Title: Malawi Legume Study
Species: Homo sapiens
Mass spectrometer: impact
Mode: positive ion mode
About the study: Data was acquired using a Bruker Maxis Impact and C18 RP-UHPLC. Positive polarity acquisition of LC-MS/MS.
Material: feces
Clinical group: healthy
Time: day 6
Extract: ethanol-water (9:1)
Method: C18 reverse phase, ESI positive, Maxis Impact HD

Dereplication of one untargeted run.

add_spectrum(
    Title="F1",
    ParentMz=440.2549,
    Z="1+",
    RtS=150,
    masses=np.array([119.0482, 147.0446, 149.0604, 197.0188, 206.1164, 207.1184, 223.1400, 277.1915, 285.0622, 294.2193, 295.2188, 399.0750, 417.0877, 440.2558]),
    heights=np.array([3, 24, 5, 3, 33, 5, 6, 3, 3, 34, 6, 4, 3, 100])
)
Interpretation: Likely formula C25H33N3O4 ([M+H]+, ion C25H34N3O4+). Likely class: Cinnamic acids and derivatives. Confidence 0.94.
Possible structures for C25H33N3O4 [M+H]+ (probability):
  NCCCCN(CCCNC(=O)CCc1ccc(O)cc1)C(=O)C=Cc1ccc(O)cc1 (in silico): 13%
  O=C(C=Cc1ccc(O)cc1)NCCCCNCCCNC(=O)CCc1ccc(O)cc1 (in silico): 9%
  not listed: 78%
Assigned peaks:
  147.0446 C9H7O2+
  149.0604 C9H9O2+
  206.1164 C12H16NO2+
  277.1915 C16H25N2O2+
  295.2188 C20H27N2+
  440.2558 precursor

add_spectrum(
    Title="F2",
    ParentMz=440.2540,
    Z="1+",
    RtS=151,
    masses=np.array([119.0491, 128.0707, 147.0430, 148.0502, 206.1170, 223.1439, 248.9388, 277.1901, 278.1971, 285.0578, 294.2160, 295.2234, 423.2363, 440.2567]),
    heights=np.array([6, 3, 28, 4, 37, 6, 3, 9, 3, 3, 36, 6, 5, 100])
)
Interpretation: Likely formula C25H33N3O4 ([M+H]+, ion C25H34N3O4+). Likely class: Cinnamic acids and derivatives. Confidence 0.95.
Possible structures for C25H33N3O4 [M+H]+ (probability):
  NCCCCN(CCCNC(=O)CCc1ccc(O)cc1)C(=O)C=Cc1ccc(O)cc1 (in silico): 13%
  O=C(C=Cc1ccc(O)cc1)NCCCCNCCCNC(=O)CCc1ccc(O)cc1 (in silico): 9%
  not listed: 78%
Assigned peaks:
  119.0491 C8H7O+
  128.0707 C6H10NO2+
  148.0502 C7H6N3O+
  206.1170 C12H16NO2+
  223.1439 C12H19N2O2+
  277.1901 C16H25N2O2+
  294.2160 C16H28N3O2+
  440.2567 precursor

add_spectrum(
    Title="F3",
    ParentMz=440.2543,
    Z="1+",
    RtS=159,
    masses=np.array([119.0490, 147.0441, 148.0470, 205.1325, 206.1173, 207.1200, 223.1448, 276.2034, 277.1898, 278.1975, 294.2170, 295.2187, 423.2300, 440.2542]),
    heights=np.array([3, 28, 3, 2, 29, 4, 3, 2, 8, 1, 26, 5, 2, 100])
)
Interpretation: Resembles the [M+H]+ spectrum of Dicoumaroyl Spermidine (O=C(C=Cc1ccc(O)cc1)NCCCCNCCCNC(=O)C=Cc1ccc(O)cc1, m/z 438.2387); the precursor differs by +H2. Ion C25H34N3O4+, neutral C25H33N3O4. Most simply two more hydrogens (a reduced form), position undetermined. Treat the relationship as a lead only.
Assigned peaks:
  119.0490 C8H7O+
  147.0441 C9H7O2+
  205.1325 C12H17N2O+
  206.1173 C12H16NO2+
  223.1448 C12H19N2O2+
  277.1898 C16H25N2O2+
  294.2170 C16H28N3O2+
  440.2542 precursor

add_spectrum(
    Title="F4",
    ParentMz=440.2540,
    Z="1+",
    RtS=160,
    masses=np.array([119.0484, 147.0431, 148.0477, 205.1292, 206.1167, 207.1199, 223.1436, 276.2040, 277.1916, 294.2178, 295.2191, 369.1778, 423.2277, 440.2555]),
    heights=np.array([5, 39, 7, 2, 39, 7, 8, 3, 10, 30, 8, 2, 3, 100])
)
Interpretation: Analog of Dicoumaroyl Spermidine (O=C(C=Cc1ccc(O)cc1)NCCCCNCCCNC(=O)C=Cc1ccc(O)cc1); mass difference +2.0157, +H2. Ion C25H34N3O4+, neutral C25H33N3O4. Probably two more hydrogens (a reduced form); the site is not known. The scaffold is a hypothesis.
Assigned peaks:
  119.0484 C8H7O+
  206.1167 C12H16NO2+
  223.1436 C12H19N2O2+
  277.1916 C16H25N2O2+
  294.2178 C16H28N3O2+
  423.2277 C25H31N2O4+ (NH3 lost)
  440.2555 precursor

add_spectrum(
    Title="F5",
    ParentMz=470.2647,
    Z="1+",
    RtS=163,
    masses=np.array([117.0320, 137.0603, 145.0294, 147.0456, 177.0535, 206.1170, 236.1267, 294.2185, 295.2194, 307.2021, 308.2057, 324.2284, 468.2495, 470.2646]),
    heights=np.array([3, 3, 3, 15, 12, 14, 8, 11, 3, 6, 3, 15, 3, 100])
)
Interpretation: Likely formula C26H35N3O5 ([M+H]+, ion C26H36N3O5+). Likely class: Cinnamic acids and derivatives. Confidence 0.95.
Assigned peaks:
  137.0603 C8H9O2+
  145.0294 C9H5O2+
  206.1170 C12H16NO2+
  236.1267 C13H18NO3+
  294.2185 C16H28N3O2+
  307.2021 C17H27N2O3+
  324.2284 C17H30N3O3+
  470.2646 precursor

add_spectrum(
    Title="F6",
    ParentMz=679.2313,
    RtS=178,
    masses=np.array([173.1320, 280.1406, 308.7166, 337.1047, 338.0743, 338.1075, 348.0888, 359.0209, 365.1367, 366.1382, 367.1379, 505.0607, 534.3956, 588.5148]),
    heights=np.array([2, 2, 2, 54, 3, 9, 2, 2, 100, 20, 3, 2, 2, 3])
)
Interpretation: No annotation.

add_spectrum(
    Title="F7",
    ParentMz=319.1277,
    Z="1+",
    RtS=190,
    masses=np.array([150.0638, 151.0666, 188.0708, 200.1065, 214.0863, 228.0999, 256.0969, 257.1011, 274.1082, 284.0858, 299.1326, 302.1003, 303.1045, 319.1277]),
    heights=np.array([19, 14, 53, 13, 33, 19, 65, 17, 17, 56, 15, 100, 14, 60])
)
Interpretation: Ion formula C16H19N2O5+; adduct and structure open. Confidence 0.98.
Assigned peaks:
  188.0708 C11H10NO2+
  200.1065 C13H14NO+
  214.0863 C13H12NO2+
  256.0969 C15H14NO3+ (CH5NO2 lost)
  274.1082 C15H16NO4+ (CH3NO lost)
  302.1003 C16H16NO5+ (NH3 lost)
  319.1277 precursor

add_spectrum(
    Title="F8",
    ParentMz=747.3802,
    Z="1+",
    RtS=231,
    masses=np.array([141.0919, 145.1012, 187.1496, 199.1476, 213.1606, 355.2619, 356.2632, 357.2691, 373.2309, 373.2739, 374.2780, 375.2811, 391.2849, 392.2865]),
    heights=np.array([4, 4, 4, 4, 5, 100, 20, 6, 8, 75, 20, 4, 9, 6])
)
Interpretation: Likely formula C36H58O16 ([M+H]+, ion C36H59O16+). Likely class: Steroids and steroid derivatives. Confidence 0.95.
Possible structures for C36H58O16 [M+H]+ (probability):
  CC(CCC(=O)O)C1CCC2C3C(O)CC4CC(OC5OC(C(=O)O)C(OC6OC(CO)C(O)C(O)C6O)C(O)C5O)CCC4(C)C3CC(O)C12C (in silico): 9%
  CC(CCC(=O)O)C1CCC2C3C(O)CC4CC(OC5OC(C(=O)O)C(O)C(OC6OC(CO)C(O)C(O)C6O)C5O)CCC4(C)C3CC(O)C12C (in silico): 7%
  not listed: 84%
Assigned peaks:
  141.0919 C8H13O2+
  145.1012 C11H13+
  187.1496 C14H19+
  355.2619 C24H35O2+
  373.2739 C24H37O3+
  391.2849 C24H39O4+

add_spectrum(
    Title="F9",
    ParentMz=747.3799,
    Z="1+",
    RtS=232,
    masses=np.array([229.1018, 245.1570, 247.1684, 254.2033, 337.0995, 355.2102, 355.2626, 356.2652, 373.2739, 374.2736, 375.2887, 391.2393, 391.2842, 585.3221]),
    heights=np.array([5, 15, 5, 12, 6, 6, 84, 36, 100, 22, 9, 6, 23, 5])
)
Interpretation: Likely formula C36H58O16 ([M+H]+, ion C36H59O16+). Likely class: Steroids and steroid derivatives. Confidence 0.93.
Possible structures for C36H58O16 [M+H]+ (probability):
  CC(CCC(=O)O)C1CCC2C3C(O)CC4CC(OC5OC(C(=O)O)C(OC6OC(CO)C(O)C(O)C6O)C(O)C5O)CCC4(C)C3CC(O)C12C (in silico): 9%
  CC(CCC(=O)O)C1CCC2C3C(O)CC4CC(OC5OC(C(=O)O)C(O)C(OC6OC(CO)C(O)C(O)C6O)C5O)CCC4(C)C3CC(O)C12C (in silico): 7%
  not listed: 84%
Assigned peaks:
  229.1018 C18H13+
  247.1684 C16H23O2+
  355.2102 C19H31O6+
  355.2626 C24H35O2+
  373.2739 C24H37O3+
  375.2887 C24H39O3+
  391.2393 C30H31+
  391.2842 C24H39O4+

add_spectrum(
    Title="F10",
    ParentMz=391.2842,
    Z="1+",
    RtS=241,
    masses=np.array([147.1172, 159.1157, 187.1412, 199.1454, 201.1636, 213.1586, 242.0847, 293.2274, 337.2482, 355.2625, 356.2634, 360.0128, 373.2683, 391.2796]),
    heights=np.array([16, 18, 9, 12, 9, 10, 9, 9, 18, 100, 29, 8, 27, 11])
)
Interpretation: Ion formula C24H39O4+; adduct and structure open. Likely class: Steroids and steroid derivatives. Confidence 1.00.
Assigned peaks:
  147.1172 C11H15+
  159.1157 C12H15+
  201.1636 C15H21+
  293.2274 C22H29+ (C2H10O4 lost)
  355.2625 C24H35O2+ (2 H2O lost)

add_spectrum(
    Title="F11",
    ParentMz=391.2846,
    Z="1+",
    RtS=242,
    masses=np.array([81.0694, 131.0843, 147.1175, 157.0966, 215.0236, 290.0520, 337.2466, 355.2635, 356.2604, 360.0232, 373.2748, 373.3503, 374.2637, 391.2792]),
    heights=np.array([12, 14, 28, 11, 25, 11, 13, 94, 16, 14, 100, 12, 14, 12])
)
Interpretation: Ion formula C24H39O4+; adduct and structure open. Likely class: Steroids and steroid derivatives. Confidence 1.00.
Assigned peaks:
  81.0694 C6H9+
  147.1175 C11H15+
  355.2635 C24H35O2+ (2 H2O lost)
  373.2748 C24H37O3+ (H2O lost)

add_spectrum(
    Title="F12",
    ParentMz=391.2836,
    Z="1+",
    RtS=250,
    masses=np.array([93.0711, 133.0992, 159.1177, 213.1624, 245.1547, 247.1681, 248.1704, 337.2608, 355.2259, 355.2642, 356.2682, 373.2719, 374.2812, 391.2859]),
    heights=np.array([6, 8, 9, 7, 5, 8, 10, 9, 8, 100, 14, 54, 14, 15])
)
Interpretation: Ion formula C24H39O4+; adduct and structure open. Likely class: Steroids and steroid derivatives. Confidence 0.99.
Assigned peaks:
  93.0711 C7H9+
  159.1177 C12H15+
  213.1624 C16H21+
  245.1547 C16H21O2+
  247.1681 C16H23O2+
  355.2642 C24H35O2+ (2 H2O lost)
  373.2719 C24H37O3+ (H2O lost)
  391.2859 precursor

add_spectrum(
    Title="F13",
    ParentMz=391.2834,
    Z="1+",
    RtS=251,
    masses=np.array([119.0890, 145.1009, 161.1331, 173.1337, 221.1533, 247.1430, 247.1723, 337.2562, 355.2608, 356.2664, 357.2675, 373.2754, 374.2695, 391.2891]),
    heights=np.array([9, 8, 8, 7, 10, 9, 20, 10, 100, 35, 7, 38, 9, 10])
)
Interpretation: Ion formula C24H39O4+; adduct and structure open. Likely class: Steroids and steroid derivatives. Confidence 0.99.
Assigned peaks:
  145.1009 C11H13+
  161.1331 C12H17+
  173.1337 C13H17+
  221.1533 C14H21O2+
  355.2608 C24H35O2+ (2 H2O lost)
  373.2754 C24H37O3+ (H2O lost)
  391.2891 precursor

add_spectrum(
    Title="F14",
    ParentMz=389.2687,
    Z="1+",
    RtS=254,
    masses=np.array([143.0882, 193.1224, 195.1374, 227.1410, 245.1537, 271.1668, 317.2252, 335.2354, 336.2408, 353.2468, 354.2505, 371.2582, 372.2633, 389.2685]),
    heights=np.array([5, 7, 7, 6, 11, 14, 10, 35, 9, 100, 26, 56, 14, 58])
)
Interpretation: Ion formula C24H37O4+; adduct and structure open. Likely class: Steroids and steroid derivatives. Confidence 1.00.
Assigned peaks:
  193.1224 C12H17O2+
  195.1374 C12H19O2+
  245.1537 C16H21O2+
  317.2252 C24H29+ (H8O4 lost)
  335.2354 C24H31O+ (3 H2O lost)
  353.2468 C24H33O2+ (2 H2O lost)
  371.2582 C24H35O3+ (H2O lost)
  389.2685 precursor

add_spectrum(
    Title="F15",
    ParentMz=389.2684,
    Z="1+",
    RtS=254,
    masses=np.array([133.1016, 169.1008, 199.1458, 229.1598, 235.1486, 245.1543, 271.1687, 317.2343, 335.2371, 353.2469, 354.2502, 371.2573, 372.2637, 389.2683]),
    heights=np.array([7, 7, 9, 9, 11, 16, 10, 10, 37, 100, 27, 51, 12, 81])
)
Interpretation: Ion formula C24H37O4+; adduct and structure open. Likely class: Steroids and steroid derivatives. Confidence 1.00.
Assigned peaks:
  133.1016 C10H13+
  169.1008 C13H13+
  229.1598 C16H21O+
  245.1543 C16H21O2+
  271.1687 C18H23O2+
  335.2371 C24H31O+ (3 H2O lost)
  353.2469 C24H33O2+ (2 H2O lost)
  371.2573 C24H35O3+ (H2O lost)
  389.2683 precursor

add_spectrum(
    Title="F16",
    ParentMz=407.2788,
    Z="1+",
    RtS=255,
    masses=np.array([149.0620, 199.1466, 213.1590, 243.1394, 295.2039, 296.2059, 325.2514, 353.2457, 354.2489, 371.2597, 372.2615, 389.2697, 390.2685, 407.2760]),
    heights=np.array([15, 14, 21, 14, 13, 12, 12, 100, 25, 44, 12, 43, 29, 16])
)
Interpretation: Ion formula C24H39O5+; adduct and structure open. Likely class: Steroids and steroid derivatives. Confidence 1.00.
Possible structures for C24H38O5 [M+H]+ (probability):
  3-alpha-7-beta-12-keto, CC(CCC(=O)O)C1CCC2C3C(O)CC4CC(O)CCC4(C)C3CC(=O)C12C: 7%
  3alpha,9alpha-Dihydroxy-11-oxo-5beta-cholan-24-oic Acid, CC(CCC(=O)O)C1CCC2C3CCC4CC(O)CCC4(C)C3(O)C(=O)CC12C: 4%
  3alpha,12beta-Dihydroxy-11-oxo-5beta-cholan-24-oic Acid, CC(CCC(=O)O)C1CCC2C3CCC4CC(O)CCC4(C)C3C(=O)C(O)C12C: 3%
  7-Ketodeoxycholic acid, CC(CCC(=O)O)C1CCC2C3C(=O)CC4CC(O)CCC4(C)C3CC(O)C12C: 3%
  not listed: 83%
Assigned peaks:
  295.2039 C21H27O+
  325.2514 C23H33O+ (CH6O4 lost)
  353.2457 C24H33O2+ (3 H2O lost)
  371.2597 C24H35O3+ (2 H2O lost)
  389.2697 C24H37O4+ (H2O lost)
  407.2760 precursor

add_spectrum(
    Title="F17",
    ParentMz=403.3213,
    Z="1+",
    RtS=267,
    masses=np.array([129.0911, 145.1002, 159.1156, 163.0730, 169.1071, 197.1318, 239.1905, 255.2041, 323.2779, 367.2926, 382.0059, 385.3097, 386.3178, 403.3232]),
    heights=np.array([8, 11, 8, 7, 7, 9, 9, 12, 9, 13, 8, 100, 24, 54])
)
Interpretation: Ion formula C26H43O3+; adduct and structure open. Confidence 0.95.
Possible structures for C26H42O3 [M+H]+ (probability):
  CC(=O)C12CCCCC1CC1C3CC(C)C4(O)CC(O)CCC4(C)C3CCC12C: 15%
  not listed: 85%
Assigned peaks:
  129.0911 C7H13O2+
  145.1002 C11H13+
  159.1156 C12H15+
  197.1318 C15H17+
  385.3097 C26H41O2+ (H2O lost)
  403.3232 precursor

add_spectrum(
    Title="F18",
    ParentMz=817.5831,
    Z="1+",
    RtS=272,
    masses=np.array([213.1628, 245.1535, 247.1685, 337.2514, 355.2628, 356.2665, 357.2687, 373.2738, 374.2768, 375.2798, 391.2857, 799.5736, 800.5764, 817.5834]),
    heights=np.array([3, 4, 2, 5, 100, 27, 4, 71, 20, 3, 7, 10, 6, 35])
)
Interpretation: Ion formula C48H81O10+; adduct and structure open. Confidence 1.00.
Possible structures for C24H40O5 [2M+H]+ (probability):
  cholic acid, CC(CCC(=O)O)C1CCC2C3C(O)CC4CC(O)CCC4(C)C3CC(O)C12C: 30%
  not listed: 70%
Assigned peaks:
  245.1535 C16H21O2+
  337.2514 C24H33O+
  355.2628 C24H35O2+
  373.2738 C24H37O3+
  391.2857 C24H39O4+
  799.5736 C48H79O9+ (H2O lost)
  817.5834 precursor

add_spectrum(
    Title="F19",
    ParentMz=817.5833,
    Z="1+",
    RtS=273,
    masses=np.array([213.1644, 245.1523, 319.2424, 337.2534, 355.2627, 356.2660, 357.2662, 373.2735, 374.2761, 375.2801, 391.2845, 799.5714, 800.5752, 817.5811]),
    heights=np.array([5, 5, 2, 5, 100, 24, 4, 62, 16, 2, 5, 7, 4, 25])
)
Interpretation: Ion formula C48H81O10+; adduct and structure open. Likely class: Steroids and steroid derivatives. Confidence 1.00.
Possible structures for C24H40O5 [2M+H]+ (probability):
  cholic acid, CC(CCC(=O)O)C1CCC2C3C(O)CC4CC(O)CCC4(C)C3CC(O)C12C: 30%
  not listed: 70%
Assigned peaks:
  213.1644 C16H21+
  245.1523 C16H21O2+
  337.2534 C24H33O+
  355.2627 C24H35O2+
  373.2735 C24H37O3+
  391.2845 C24H39O4+
  799.5714 C48H79O9+ (H2O lost)
  817.5811 precursor

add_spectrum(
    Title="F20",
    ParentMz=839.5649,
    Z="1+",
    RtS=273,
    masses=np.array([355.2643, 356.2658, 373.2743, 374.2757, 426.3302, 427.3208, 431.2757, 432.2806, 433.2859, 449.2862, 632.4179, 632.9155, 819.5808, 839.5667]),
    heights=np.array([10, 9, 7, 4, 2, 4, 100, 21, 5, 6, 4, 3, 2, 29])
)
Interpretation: Ion formula C48H80NaO10+; adduct and structure open. Likely class: Steroids and steroid derivatives. Confidence 1.00.
Assigned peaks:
  355.2643 C24H35O2+
  839.5667 precursor

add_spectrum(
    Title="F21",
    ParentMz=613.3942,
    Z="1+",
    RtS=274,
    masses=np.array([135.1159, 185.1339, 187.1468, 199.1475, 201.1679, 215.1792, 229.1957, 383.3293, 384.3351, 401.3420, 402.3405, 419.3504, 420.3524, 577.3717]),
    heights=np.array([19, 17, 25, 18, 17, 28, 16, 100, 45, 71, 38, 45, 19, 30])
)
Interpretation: Likely formula C33H56O10 ([M+H]+, ion C33H57O10+). Likely class: Steroids and steroid derivatives. Confidence 0.94.
Possible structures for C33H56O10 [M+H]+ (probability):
  cholestane-3,7,12,25-tetrol-3-glucuronide, CC(CCCC(C)(C)O)C1CCC2C3C(O)CC4CC(OC5OC(C(=O)O)C(O)C(O)C5O)CCC4(C)C3CC(O)C12C: 30%
  not listed: 70%
Assigned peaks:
  135.1159 C10H15+
  185.1339 C14H17+
  187.1468 C14H19+
  199.1475 C15H19+
  215.1792 C16H23+
  229.1957 C17H25+
  383.3293 C27H43O+
  401.3420 C27H45O2+
  419.3504 C27H47O3+
  577.3717 C33H53O8+ (2 H2O lost)

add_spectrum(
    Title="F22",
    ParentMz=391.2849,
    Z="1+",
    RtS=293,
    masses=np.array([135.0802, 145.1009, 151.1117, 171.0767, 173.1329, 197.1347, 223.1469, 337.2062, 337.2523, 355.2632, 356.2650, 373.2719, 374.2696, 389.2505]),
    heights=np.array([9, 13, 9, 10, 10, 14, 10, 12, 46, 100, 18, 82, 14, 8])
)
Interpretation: Ion formula C24H39O4+; adduct and structure open. Likely class: Steroids and steroid derivatives. Confidence 1.00.
Assigned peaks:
  135.0802 C9H11O+
  145.1009 C11H13+
  151.1117 C10H15O+
  173.1329 C13H17+
  337.2523 C24H33O+ (3 H2O lost)
  355.2632 C24H35O2+ (2 H2O lost)
  373.2719 C24H37O3+ (H2O lost)

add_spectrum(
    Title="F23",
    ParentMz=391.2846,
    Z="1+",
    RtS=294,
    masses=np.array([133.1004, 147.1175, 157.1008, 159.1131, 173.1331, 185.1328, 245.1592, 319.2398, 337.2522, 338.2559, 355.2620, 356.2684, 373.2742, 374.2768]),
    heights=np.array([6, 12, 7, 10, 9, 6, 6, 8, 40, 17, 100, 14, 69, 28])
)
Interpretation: Formula C24H38O4, ion [M+H]+. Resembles 3a,7k-chenodeoxy-cholic-acid (CC(CCC(=O)O)C1CCC2C3C(=O)CC4CC(O)CCC4(C)C3CCC12C) but not peak for peak; possibly an isomer. Class: Lipids and lipid-like molecules > Steroids and steroid derivatives.
Assigned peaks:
  173.1331 C13H17+
  319.2398 C24H31+ (H8O4 lost)
  337.2522 C24H33O+ (3 H2O lost)
  355.2620 C24H35O2+ (2 H2O lost)
  373.2742 C24H37O3+ (H2O lost)

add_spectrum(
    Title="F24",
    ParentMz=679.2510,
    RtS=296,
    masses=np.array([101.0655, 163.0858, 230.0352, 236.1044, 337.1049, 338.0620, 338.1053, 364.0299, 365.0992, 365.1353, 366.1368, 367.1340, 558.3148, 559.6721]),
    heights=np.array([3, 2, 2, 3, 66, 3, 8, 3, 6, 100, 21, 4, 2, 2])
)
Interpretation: Unassigned.

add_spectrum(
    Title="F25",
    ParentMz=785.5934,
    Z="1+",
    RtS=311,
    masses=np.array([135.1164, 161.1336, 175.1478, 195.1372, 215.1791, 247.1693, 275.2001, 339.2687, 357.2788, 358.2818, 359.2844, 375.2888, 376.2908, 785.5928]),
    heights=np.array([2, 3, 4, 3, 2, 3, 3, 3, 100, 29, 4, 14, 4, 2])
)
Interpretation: Ion formula C48H81O8+; adduct and structure open. Likely class: Steroids and steroid derivatives. Confidence 1.00.
Assigned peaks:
  175.1478 C13H19+
  357.2788 C24H37O2+
  375.2888 C24H39O3+
  785.5928 precursor

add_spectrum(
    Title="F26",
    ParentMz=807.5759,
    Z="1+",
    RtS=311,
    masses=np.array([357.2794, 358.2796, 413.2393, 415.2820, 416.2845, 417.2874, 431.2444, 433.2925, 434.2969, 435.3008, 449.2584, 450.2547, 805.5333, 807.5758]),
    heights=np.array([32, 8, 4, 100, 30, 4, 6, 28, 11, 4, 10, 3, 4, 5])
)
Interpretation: Ion formula C48H80NaO8+; adduct and structure open. Confidence 1.00.
Assigned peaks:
  431.2444 C25H35O6+
  807.5758 precursor

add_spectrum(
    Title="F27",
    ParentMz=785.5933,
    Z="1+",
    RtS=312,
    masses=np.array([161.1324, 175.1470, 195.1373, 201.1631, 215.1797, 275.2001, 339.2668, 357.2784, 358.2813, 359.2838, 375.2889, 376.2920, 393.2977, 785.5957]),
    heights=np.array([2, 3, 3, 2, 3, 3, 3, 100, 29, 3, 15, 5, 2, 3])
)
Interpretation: Ion formula C48H81O8+; adduct and structure open. Likely class: Steroids and steroid derivatives. Confidence 1.00.
Assigned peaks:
  357.2784 C24H37O2+
  375.2889 C24H39O3+
  785.5957 precursor

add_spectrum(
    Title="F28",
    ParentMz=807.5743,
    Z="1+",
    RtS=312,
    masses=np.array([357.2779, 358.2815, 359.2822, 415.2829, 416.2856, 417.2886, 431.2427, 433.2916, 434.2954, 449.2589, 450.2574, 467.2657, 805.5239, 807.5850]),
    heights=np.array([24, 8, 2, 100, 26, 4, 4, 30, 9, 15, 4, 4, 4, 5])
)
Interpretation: Ion formula C48H80NaO8+; adduct and structure open. Likely class: Steroids and steroid derivatives. Confidence 1.00.

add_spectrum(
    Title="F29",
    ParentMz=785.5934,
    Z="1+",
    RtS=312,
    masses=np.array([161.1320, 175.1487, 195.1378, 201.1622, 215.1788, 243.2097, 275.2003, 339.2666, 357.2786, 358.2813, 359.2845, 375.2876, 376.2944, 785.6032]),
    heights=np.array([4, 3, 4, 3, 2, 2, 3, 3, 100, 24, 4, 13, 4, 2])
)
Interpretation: Ion formula C48H81O8+; adduct and structure open. Likely class: Steroids and steroid derivatives. Confidence 1.00.
Assigned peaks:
  357.2786 C24H37O2+
  375.2876 C24H39O3+

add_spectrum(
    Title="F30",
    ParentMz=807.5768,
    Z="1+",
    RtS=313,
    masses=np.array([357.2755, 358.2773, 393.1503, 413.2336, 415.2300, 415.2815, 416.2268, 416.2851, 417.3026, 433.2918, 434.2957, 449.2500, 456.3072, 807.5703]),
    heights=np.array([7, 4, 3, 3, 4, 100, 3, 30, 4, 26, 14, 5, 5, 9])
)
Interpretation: Ion formula C48H80NaO8+; adduct and structure open. Likely class: Steroids and steroid derivatives. Confidence 0.97.
Assigned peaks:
  357.2755 C22H38NaO2+
  807.5703 precursor

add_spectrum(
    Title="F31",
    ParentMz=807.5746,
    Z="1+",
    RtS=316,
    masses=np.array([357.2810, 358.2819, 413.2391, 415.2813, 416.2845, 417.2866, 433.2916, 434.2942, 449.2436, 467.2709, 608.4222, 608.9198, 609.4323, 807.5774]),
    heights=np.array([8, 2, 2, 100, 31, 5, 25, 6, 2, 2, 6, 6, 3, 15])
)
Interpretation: Ion formula C48H80NaO8+; adduct and structure open. Likely class: Steroids and steroid derivatives. Confidence 1.00.
Assigned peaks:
  357.2810 C24H37O2+
  807.5774 precursor

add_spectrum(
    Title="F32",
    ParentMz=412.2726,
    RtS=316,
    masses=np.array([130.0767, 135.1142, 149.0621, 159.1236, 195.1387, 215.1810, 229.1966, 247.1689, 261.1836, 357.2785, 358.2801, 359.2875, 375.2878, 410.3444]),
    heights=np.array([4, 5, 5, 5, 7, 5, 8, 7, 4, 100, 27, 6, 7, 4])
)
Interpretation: Not annotated.

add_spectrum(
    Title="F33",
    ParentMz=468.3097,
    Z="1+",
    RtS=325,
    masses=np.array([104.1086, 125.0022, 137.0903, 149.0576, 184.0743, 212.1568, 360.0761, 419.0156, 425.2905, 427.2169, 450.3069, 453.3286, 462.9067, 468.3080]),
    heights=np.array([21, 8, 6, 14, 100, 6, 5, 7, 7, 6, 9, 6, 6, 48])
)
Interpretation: Ion formula C22H47NO7P+; adduct and structure open. Likely class: Glycerophospholipids. Confidence 0.99.
